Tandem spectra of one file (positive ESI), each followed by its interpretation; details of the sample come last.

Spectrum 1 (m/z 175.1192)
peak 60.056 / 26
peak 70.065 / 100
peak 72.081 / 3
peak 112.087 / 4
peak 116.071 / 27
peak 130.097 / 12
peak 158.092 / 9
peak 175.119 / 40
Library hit: Arginine; C6H14N4O2; [M+H]+; N=C(N)NCCCC(N)C(=O)O. Belongs to Organic acids and derivatives / Carboxylic acids and derivatives. Eluted at 1.0 min.
Peaks: 70.065: C4H8N+; 72.081: C4H10N+; 112.087: C5H10N3+; 116.071: C5H10NO2+; 130.097: C5H12N3O+; 158.092: C6H12N3O2+; 175.119: precursor

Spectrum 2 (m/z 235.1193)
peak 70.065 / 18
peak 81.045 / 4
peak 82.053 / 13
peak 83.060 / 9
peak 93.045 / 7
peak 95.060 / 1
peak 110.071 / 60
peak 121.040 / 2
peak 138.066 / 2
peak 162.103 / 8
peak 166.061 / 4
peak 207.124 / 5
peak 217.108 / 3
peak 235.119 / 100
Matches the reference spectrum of Cyclo(his-pro). Formula C11H14N4O2, ion [M+H]+, structure c1ncc(CC2NC(=O)C3CCCN3C2=O)[nH]1. Eluted at 1.1 min.
Peaks: 70.065: C4H8N+; 81.045: C4H5N2+; 83.060: C4H7N2+; 93.045: C5H5N2+; 95.060: C5H7N2+; 110.071: C5H8N3+; 121.040: C6H5N2O+; 138.066: C6H8N3O+; 162.103: C9H12N3+; 166.061: C7H8N3O2+; 207.124: C10H15N4O+; 217.108: C11H13N4O+; 235.119: precursor

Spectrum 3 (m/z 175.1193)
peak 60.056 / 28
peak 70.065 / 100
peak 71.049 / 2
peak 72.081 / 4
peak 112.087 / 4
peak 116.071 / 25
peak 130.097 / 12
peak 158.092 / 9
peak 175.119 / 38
C6H14N4O2, seen as [M+H]+. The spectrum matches Arginine, N=C(N)NCCCC(N)C(=O)O (MSI level 2). Eluted at 1.1 min.
Peaks: 70.065: C4H8N+; 71.049: C4H7O+; 72.081: C4H10N+; 112.087: C5H10N3+; 116.071: C5H10NO2+; 130.097: C5H12N3O+; 158.092: C6H12N3O2+; 175.119: precursor

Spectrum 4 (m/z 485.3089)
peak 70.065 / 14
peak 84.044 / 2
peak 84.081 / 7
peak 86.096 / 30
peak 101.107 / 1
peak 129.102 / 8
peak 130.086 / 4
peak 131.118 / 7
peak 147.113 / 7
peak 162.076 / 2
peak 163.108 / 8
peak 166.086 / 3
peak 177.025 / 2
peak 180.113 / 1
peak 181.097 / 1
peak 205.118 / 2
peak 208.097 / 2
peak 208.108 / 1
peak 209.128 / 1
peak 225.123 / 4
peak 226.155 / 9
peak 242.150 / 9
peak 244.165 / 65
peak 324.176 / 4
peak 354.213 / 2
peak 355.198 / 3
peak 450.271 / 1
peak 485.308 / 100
Ion C22H41N6O6+, likely [M+H]+ of C22H40N6O6; structure open. Class: Polypeptides. (p = 1.00). Eluted at 1.1 min.
Peaks: 70.065: C4H8N+; 84.081: C5H10N+; 86.096: C5H12N+; 129.102: C6H13N2O+; 130.086: C6H12NO2+; 131.118: C6H15N2O+; 147.113: C6H15N2O2+; 163.108: C6H15N2O3+; 166.086: C9H12NO2+; 225.123: C11H17N2O3+; 226.155: C11H20N3O2+; 242.150: C11H20N3O3+; 244.165: C11H22N3O3+; 355.198: C16H27N4O5+; 485.308: precursor
Ranked candidates for C22H40N6O6 [M+H]+: CCC(C)C(N)C(=O)NC(CCC(N)=O)C(=O)N1CCCC1C(=O)NC(CCCCN)C(=O)O (in silico) (0.11); CC(C)CC(N)C(=O)NC(CCC(N)=O)C(=O)N1CCCC1C(=O)NC(CCCCN)C(=O)O (in silico) (0.04); other (0.85)

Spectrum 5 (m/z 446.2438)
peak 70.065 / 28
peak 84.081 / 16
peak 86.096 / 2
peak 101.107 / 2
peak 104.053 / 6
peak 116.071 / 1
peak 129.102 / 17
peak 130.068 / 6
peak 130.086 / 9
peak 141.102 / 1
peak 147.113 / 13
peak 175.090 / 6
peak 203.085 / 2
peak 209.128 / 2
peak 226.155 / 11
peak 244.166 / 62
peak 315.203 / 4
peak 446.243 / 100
Ion C19H36N5O5S+, likely [M+H]+ of C19H35N5O5S; structure open. Class: Polypeptides. (p = 0.99). Eluted at 1.1 min.
Peaks: 70.065: C4H8N+; 84.081: C5H10N+; 104.053: C4H10NS+; 129.102: C6H13N2O+; 130.068: C6H12NS+; 130.086: C6H12NO2+; 147.113: C6H15N2O2+; 175.090: C7H15N2OS+; 226.155: C11H20N3O2+; 244.166: C11H22N3O3+; 315.203: C14H27N4O4+; 446.243: precursor
Ranked candidates for C19H35N5O5S [M+H]+: CSCCC(N)C(=O)NC(C)C(=O)N1CCCC1C(=O)NC(CCCCN)C(=O)O (in silico) (0.23); other (0.77)

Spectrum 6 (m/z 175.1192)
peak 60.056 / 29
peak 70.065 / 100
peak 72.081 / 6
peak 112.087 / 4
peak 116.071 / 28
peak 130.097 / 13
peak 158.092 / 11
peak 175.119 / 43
C6H14N4O2, seen as [M+H]+. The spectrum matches Arginine, N=C(N)NCCCC(N)C(=O)O (MSI level 2). Eluted at 1.1 min.
Peaks: 70.065: C4H8N+; 72.081: C4H10N+; 112.087: C5H10N3+; 116.071: C5H10NO2+; 130.097: C5H12N3O+; 158.092: C6H12N3O2+; 175.119: precursor

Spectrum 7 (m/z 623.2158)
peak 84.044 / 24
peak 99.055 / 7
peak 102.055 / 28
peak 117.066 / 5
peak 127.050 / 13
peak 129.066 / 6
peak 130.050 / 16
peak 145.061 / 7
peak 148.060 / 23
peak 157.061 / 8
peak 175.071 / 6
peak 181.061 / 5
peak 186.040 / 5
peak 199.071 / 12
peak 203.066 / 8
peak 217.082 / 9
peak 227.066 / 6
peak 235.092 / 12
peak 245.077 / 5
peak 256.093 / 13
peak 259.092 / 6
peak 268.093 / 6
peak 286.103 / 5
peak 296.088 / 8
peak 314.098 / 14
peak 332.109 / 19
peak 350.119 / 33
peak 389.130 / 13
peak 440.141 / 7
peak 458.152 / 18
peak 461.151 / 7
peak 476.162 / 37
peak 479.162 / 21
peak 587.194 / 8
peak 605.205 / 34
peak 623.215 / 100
Ion C22H35N6O15+, likely [M+H]+ of C22H34N6O15; structure open. Class: Polypeptides. (p = 0.98). Eluted at 1.1 min.
Peaks: 84.044: C4H6NO+; 99.055: C4H7N2O+; 102.055: C4H8NO2+; 117.066: C4H9N2O2+; 127.050: C5H7N2O2+; 129.066: C5H9N2O2+; 130.050: C5H8NO3+; 145.061: C5H9N2O3+; 157.061: C6H9N2O3+; 175.071: C6H11N2O4+; 181.061: C8H9N2O3+; 186.040: C7H8NO5+; 199.071: C8H11N2O4+; 203.066: C7H11N2O5+; 217.082: C8H13N2O5+; 227.066: C9H11N2O5+; 235.092: C8H15N2O6+; 245.077: C9H13N2O6+; 256.093: C10H14N3O5+; 259.092: C10H15N2O6+; 268.093: C11H14N3O5+; 286.103: C11H16N3O6+; 296.088: C12H14N3O6+; 314.098: C12H16N3O7+; 332.109: C12H18N3O8+; 350.119: C12H20N3O9+; 389.130: C14H21N4O9+; 440.141: C17H22N5O9+; 458.152: C17H24N5O10+; 476.162: C17H26N5O11+; 479.162: C17H27N4O12+; 587.194: C22H31N6O13+; 605.205: C22H33N6O14+; 623.215: precursor
Ranked candidates for C22H34N6O15 [M+H]+: NCC(=O)NC(CO)C(=O)NC(CCC(=O)O)C(=O)NC(CC(=O)O)C(=O)NC(CO)C(=O)NC(CCC(=O)O)C(=O)O (in silico) (0.20); other (0.80)

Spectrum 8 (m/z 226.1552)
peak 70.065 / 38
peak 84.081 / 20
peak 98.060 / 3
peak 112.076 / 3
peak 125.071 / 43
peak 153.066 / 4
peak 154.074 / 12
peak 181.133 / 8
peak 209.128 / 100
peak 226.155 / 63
The ion is C11H20N3O2+. Class: Carboxylic acids and derivatives. (p = 0.99). Eluted at 1.1 min.
Peaks: 70.065: C4H8N+; 84.081: C5H10N+; 125.071: C6H9N2O+; 154.074: C7H10N2O2+•; 181.133: C10H17N2O+; 209.128: C11H17N2O2+; 226.155: precursor

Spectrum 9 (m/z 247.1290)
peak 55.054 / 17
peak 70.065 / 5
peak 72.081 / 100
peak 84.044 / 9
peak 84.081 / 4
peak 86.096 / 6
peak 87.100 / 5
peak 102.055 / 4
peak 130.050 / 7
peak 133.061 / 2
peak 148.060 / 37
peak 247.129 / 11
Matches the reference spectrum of Val-Glu. Formula C10H18N2O5, ion [M+H]+, structure CC(C)C(N)C(=O)NC(CCC(=O)O)C(=O)O. Belongs to Organic acids and derivatives / Carboxylic acids and derivatives. Eluted at 1.2 min.
Peaks: 55.054: C4H7+; 72.081: C4H10N+ valine immonium; 84.044: C4H6NO+; 102.055: C4H8NO2+; 130.050: C5H8NO3+; 247.129: precursor

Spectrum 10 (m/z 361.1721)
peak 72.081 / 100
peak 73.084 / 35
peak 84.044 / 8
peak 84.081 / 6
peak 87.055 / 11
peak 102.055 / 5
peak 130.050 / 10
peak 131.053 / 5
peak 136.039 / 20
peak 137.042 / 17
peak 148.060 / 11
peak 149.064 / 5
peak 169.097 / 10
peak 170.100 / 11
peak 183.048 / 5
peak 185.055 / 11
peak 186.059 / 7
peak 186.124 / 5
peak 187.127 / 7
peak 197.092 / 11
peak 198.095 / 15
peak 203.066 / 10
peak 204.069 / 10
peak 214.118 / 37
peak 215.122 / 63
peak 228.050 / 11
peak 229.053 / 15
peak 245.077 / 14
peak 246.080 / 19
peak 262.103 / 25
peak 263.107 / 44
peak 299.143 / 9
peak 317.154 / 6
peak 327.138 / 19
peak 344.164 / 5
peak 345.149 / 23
Ion C14H25N4O7+, likely [M+H]+ of C14H24N4O7; structure open. Class: Polypeptides. (p = 1.00). Eluted at 1.2 min.
Peaks: 72.081: C4H10N+; 84.044: C4H6NO+; 84.081: C5H10N+; 87.055: C3H7N2O+; 102.055: C4H8NO2+; 130.050: C5H8NO3+; 136.039: C7H6NO2+; 169.097: C8H13N2O2+; 185.055: C7H9N2O4+; 186.124: C8H16N3O2+; 197.092: C9H13N2O3+; 203.066: C7H11N2O5+; 214.118: C9H16N3O3+; 228.050: C9H10NO6+; 245.077: C9H13N2O6+; 262.103: C9H16N3O6+
Ranked candidates for C14H24N4O7 [M+H]+: Val-Asn-Glu, CC(C)C(N)C(=O)NC(CC(N)=O)C(=O)NC(CCC(=O)O)C(=O)O (0.49); other (0.51)

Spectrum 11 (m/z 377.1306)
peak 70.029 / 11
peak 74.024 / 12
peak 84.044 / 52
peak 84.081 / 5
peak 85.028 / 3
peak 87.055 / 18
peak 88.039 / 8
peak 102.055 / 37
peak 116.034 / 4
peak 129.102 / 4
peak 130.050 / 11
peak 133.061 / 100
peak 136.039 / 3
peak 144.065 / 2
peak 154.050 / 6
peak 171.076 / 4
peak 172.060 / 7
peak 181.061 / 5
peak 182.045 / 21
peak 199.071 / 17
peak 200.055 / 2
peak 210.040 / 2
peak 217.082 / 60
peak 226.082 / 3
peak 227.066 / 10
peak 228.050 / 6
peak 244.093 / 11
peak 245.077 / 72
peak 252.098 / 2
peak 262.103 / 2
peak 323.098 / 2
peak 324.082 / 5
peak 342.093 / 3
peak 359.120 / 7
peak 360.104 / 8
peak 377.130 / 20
Ion C13H21N4O9+, likely [M+H]+ of C13H20N4O9; structure open. (p = 0.98). Eluted at 1.2 min.
Peaks: 70.029: C3H4NO+; 74.024: C2H4NO2+; 84.044: C4H6NO+; 84.081: C5H10N+; 87.055: C3H7N2O+; 88.039: C3H6NO2+; 102.055: C4H8NO2+; 129.102: C6H13N2O+; 130.050: C5H8NO3+; 133.061: C4H9N2O3+; 154.050: C7H8NO3+; 171.076: C7H11N2O3+; 172.060: C7H10NO4+; 181.061: C8H9N2O3+; 182.045: C8H8NO4+; 199.071: C8H11N2O4+; 217.082: C8H13N2O5+; 227.066: C9H11N2O5+; 228.050: C9H10NO6+; 244.093: C9H14N3O5+; 245.077: C9H13N2O6+; 324.082: C13H14N3O7+; 359.120: C13H19N4O8+; 360.104: C13H18N3O9+; 377.130: precursor
Ranked candidates for C13H20N4O9 [M+H]+: Asp-Glu-Asn, NC(=O)CC(NC(=O)C(CCC(=O)O)NC(=O)C(N)CC(=O)O)C(=O)O (0.46); Glu-Asp-Asn, NC(=O)CC(NC(=O)C(CC(=O)O)NC(=O)C(N)CCC(=O)O)C(=O)O (0.03); other (0.51)

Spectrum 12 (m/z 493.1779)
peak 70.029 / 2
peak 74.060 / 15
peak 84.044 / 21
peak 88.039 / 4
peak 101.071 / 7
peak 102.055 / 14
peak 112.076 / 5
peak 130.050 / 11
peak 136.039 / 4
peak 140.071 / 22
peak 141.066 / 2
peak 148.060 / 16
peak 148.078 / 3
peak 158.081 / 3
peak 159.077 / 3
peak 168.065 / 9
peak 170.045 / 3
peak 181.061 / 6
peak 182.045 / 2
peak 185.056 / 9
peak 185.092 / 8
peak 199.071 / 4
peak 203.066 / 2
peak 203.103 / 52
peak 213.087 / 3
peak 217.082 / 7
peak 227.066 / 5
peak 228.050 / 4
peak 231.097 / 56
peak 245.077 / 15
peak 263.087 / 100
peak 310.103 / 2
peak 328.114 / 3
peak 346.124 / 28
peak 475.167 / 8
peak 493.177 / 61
Ion C18H29N4O12+, likely [M+H]+ of C18H28N4O12; structure open. Class: Polypeptides. (p = 1.00). Eluted at 1.2 min.
Peaks: 74.060: C3H8NO+; 84.044: C4H6NO+; 88.039: C3H6NO2+; 101.071: C4H9N2O+; 102.055: C4H8NO2+; 112.076: C6H10NO+; 130.050: C5H8NO3+; 136.039: C7H6NO2+; 140.071: C7H10NO2+; 168.065: C8H10NO3+; 181.061: C8H9N2O3+; 185.056: C7H9N2O4+; 185.092: C8H13N2O3+; 203.103: C8H15N2O4+; 217.082: C8H13N2O5+; 227.066: C9H11N2O5+; 228.050: C9H10NO6+; 231.097: C9H15N2O5+; 245.077: C9H13N2O6+; 263.087: C9H15N2O7+; 346.124: C13H20N3O8+; 475.167: C18H27N4O11+; 493.177: precursor
Ranked candidates for C18H28N4O12 [M+H]+: CC(O)C(N)C(=O)NC(CCC(=O)O)C(=O)NC(CC(=O)O)C(=O)NC(CCC(=O)O)C(=O)O (in silico) (0.18); other (0.82)

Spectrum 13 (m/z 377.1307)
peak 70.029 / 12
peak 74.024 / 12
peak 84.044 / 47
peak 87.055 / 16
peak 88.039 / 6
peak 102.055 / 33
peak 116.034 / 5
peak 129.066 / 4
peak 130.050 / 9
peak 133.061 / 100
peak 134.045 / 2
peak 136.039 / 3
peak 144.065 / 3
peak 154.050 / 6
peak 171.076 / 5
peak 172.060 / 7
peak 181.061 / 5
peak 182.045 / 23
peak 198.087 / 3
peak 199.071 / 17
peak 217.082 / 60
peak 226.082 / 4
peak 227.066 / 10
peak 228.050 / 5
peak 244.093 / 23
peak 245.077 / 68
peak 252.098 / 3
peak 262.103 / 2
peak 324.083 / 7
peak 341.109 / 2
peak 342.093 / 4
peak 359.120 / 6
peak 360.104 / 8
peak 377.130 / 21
Ion C13H21N4O9+, likely [M+H]+ of C13H20N4O9; structure open. (p = 0.97). Eluted at 1.2 min.
Peaks: 70.029: C3H4NO+; 74.024: C2H4NO2+; 84.044: C4H6NO+; 87.055: C3H7N2O+; 88.039: C3H6NO2+; 102.055: C4H8NO2+; 116.034: C4H6NO3+; 129.066: C5H9N2O2+; 130.050: C5H8NO3+; 133.061: C4H9N2O3+; 154.050: C7H8NO3+; 171.076: C7H11N2O3+; 172.060: C7H10NO4+; 181.061: C8H9N2O3+; 182.045: C8H8NO4+; 199.071: C8H11N2O4+; 217.082: C8H13N2O5+; 226.082: C9H12N3O4+; 227.066: C9H11N2O5+; 228.050: C9H10NO6+; 244.093: C9H14N3O5+; 245.077: C9H13N2O6+; 324.083: C13H14N3O7+; 342.093: C13H16N3O8+; 359.120: C13H19N4O8+; 360.104: C13H18N3O9+; 377.130: precursor
Ranked candidates for C13H20N4O9 [M+H]+: Asp-Glu-Asn, NC(=O)CC(NC(=O)C(CCC(=O)O)NC(=O)C(N)CC(=O)O)C(=O)O (0.46); Glu-Asp-Asn, NC(=O)CC(NC(=O)C(CC(=O)O)NC(=O)C(N)CCC(=O)O)C(=O)O (0.03); other (0.51)

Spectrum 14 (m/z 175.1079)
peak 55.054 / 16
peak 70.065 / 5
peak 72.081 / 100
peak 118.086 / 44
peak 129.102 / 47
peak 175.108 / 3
[M+H]+ of Gly-Val (C7H14N2O3); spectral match. CC(C)C(N=C(O)CN)C(=O)O. Compound class: Organic acids and derivatives > Carboxylic acids and derivatives. Eluted at 1.2 min.
Peaks: 55.054: C4H7+; 72.081: C4H10N+ valine immonium; 118.086: C5H12NO2+; 129.102: C6H13N2O+; 175.108: precursor

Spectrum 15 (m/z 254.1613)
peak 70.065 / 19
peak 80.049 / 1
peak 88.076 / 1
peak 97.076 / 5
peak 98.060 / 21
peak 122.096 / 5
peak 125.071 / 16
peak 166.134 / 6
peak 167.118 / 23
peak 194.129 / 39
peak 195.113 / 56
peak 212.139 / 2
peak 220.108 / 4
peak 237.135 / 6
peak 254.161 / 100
The ion is C11H20N5O2+. Class: Carboxylic acids and derivatives. (p = 1.00). Eluted at 1.2 min.
Peaks: 70.065: C4H8N+; 97.076: C5H9N2+; 98.060: C5H8NO+; 122.096: C8H12N+; 125.071: C6H9N2O+; 166.134: C9H16N3+; 167.118: C9H15N2O+; 194.129: C10H16N3O+; 195.113: C10H15N2O2+; 237.135: C11H17N4O2+; 254.161: precursor

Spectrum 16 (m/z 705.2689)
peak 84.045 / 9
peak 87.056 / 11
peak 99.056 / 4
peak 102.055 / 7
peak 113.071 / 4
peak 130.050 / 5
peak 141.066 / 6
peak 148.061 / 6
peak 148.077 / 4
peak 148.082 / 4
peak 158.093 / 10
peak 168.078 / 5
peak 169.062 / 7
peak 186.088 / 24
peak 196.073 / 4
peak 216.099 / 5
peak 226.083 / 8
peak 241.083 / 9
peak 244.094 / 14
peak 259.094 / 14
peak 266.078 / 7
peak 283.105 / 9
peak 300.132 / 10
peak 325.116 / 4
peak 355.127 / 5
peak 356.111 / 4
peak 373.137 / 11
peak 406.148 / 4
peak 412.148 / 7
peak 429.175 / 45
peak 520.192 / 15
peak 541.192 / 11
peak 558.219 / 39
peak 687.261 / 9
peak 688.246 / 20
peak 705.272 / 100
Ion C26H41N8O15+, likely [M+H]+ of C26H40N8O15; structure open. Class: Polypeptides. (p = 0.98). Eluted at 1.3 min.
Peaks: 84.045: C4H6NO+; 87.056: C3H7N2O+; 99.056: C4H7N2O+; 102.055: C4H8NO2+; 113.071: C5H9N2O+; 130.050: C5H8NO3+; 141.066: C6H9N2O2+; 158.093: C6H12N3O2+; 168.078: C9H12O3+•; 216.099: C9H10N7+; 226.083: C10H8N7+; 241.083: C11H9N6O+; 244.094: C10H10N7O+; 259.094: C11H11N6O2+; 266.078: C12H8N7O+; 283.105: C12H11N8O+; 325.116: C14H13N8O2+; 355.127: C15H15N8O3+; 356.111: C15H14N7O4+; 373.137: C15H17N8O4+; 412.148: C18H24N2O9+•; 429.175: C20H29O10+; 705.272: precursor
Ranked candidates for C26H40N8O15 [M+H]+: CC(NC(=O)C(N)CC(N)=O)C(=O)NC(CC(N)=O)C(=O)NC(CCC(=O)O)C(=O)NC(CCC(=O)O)C(=O)NC(CCC(=O)O)C(=O)O (in silico) (0.21); other (0.79)

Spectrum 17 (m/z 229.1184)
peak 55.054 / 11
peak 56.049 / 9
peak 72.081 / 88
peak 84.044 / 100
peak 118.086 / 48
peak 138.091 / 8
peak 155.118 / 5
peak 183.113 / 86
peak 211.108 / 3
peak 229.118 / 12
The ion is C10H17N2O4+. Class: Carboxylic acids and derivatives. (p = 1.00). Eluted at 1.3 min.
Peaks: 55.054: C4H7+; 56.049: C3H6N+; 72.081: C4H10N+; 84.044: C4H6NO+; 118.086: C5H12NO2+; 138.091: C8H12NO+; 155.118: C8H15N2O+; 183.113: C9H15N2O2+; 229.118: precursor

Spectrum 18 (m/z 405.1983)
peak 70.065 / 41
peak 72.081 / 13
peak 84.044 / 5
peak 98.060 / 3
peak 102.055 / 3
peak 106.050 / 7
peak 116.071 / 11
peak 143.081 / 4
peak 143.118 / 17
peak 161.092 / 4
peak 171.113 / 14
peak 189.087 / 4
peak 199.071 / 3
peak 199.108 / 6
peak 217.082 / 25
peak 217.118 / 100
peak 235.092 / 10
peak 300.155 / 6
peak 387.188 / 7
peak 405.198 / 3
Ion C16H29N4O8+, likely [M+H]+ of C16H28N4O8; structure open. (p = 1.00). Eluted at 1.3 min.
Peaks: 70.065: C4H8N+; 72.081: C4H10N+; 84.044: C4H6NO+; 106.050: C3H8NO3+; 116.071: C5H10NO2+; 143.118: C7H15N2O+; 161.092: C6H13N2O3+; 171.113: C8H15N2O2+; 199.108: C9H15N2O3+; 217.082: C8H13N2O5+; 217.118: C9H17N2O4+; 235.092: C8H15N2O6+; 300.155: C13H22N3O5+; 387.188: C16H27N4O7+; 405.198: precursor

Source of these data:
Organism: Escherichia coli
Instrument: Orbitrap Fusion Lumos
Preparation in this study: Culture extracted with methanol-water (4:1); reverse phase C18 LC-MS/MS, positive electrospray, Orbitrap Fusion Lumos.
Extract: methanol-water (4:1)
Treatment: cholic acid and deoxycholic acid
Material: bacterial culture
Bile acid set: unconjugated (CD)
Strain: BL21(DE3)
Method: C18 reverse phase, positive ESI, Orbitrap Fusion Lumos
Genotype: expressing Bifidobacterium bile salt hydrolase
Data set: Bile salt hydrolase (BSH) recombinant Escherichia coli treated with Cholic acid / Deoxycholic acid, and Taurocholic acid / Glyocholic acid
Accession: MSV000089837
